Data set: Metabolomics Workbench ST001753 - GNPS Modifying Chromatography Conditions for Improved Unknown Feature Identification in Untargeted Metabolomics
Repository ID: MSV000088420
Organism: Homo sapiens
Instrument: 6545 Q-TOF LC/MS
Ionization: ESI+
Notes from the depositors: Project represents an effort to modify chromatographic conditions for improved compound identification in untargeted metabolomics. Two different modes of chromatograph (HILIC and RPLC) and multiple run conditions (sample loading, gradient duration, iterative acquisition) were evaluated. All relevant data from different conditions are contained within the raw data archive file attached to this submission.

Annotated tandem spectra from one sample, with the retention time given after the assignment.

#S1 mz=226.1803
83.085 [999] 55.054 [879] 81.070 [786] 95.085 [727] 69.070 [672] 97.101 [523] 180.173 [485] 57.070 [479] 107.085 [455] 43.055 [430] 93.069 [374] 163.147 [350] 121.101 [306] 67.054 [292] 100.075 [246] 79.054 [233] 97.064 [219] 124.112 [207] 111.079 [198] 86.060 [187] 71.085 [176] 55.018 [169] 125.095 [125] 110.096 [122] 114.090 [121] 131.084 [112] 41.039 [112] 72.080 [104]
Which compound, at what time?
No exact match. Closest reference: FA 13:1;O2 ([M+H-H2O]+ 227.1642), shifted by -0.9840 (+HN -O). (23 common, 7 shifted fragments) That gives C13H24NO2+. Suggests O replaced by NH (such as acid to amide). The scaffold is a hypothesis. tR 9.1 min.

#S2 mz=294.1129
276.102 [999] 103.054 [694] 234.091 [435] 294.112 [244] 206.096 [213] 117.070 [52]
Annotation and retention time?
[M+H]+, C18H15NO3, O=C(O)CCc1nc(-c2ccccc2)c(-c2ccccc2)o1, oxaprozin [level 2]. Class: Azoles. tR 10.0 min.

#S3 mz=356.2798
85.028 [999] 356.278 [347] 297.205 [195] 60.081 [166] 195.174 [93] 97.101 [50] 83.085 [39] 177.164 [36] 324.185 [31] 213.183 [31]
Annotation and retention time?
[M+H]+ of CAR 13:1, C20H37NO4 (rule-based lipid annotation). Double-bond position and branching are not determined. tR 9.9 min.

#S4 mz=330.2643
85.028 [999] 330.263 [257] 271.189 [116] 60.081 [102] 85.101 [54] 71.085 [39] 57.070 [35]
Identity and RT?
Level 3: CAR 11:0 | C18H35NO4 | [M+H]+. tR 9.3 min.

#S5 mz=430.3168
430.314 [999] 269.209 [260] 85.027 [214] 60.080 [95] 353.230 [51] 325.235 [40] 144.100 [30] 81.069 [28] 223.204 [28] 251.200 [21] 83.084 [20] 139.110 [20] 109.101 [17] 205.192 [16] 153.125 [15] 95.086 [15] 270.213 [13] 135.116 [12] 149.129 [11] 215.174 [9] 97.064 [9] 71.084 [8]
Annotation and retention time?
Fragments are those of a acylcarnitine. Mass fits CAR 16:1;O2, C23H43NO6, as [M+H]+. tR 9.6 min.

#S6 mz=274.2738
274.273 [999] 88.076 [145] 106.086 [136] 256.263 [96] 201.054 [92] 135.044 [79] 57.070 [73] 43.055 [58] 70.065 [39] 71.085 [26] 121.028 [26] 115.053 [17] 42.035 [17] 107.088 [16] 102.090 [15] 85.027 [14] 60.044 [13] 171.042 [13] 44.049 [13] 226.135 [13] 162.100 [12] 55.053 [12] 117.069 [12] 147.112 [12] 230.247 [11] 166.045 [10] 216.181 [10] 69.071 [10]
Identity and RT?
Ion formula C16H36NO2+; adduct and structure open. tR 9.5 min.

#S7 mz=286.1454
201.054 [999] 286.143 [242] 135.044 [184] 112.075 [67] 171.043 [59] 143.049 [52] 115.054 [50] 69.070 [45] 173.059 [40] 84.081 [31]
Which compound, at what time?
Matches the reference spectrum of Piperine. Formula C17H19NO3, ion [M+H]+, structure O=C(C=CC=Cc1ccc2c(c1)OCO2)N1CCCCC1. Compound class: Alkaloids and derivatives. tR 9.9 min.

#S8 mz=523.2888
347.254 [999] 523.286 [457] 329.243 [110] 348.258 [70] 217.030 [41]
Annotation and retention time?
Likely formula C26H44O9 ([M+Na]+, ion C26H44NaO9+). tR 10.1 min.

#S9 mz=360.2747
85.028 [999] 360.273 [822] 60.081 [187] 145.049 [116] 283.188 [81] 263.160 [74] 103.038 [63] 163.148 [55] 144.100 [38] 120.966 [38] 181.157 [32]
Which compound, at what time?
acylcarnitine; CAR 12:0;O; C19H37NO5; [M+H]+. tR 9.1 min.

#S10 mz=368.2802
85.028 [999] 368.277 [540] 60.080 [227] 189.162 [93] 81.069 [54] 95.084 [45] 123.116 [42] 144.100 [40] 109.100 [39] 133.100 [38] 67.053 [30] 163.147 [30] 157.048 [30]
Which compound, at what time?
acylcarnitine; CAR 14:2; C21H37NO4; [M+H]+. The chain is known only by its carbons and double bonds. tR 9.8 min.

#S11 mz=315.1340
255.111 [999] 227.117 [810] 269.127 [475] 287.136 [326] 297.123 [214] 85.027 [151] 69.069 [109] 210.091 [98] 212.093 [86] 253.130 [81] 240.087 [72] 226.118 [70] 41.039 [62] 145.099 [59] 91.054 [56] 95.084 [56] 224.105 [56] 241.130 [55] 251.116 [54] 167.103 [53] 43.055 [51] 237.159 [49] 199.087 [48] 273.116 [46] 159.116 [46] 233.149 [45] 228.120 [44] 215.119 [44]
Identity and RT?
Likely formula C17H18N2O4 ([M+H]+, ion C17H19N2O4+). tR 9.1 min.
Candidates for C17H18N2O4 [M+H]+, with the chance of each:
  C=CC1=C(C)C(=O)NC1=Cc1[nH]c(C=O)c(CCC(=O)O)c1C (0.27)
  C=CC1=C(C)C(=Cc2[nH]c(C=O)c(CCC(=O)O)c2C)NC1=O (0.06)
  other (0.67)
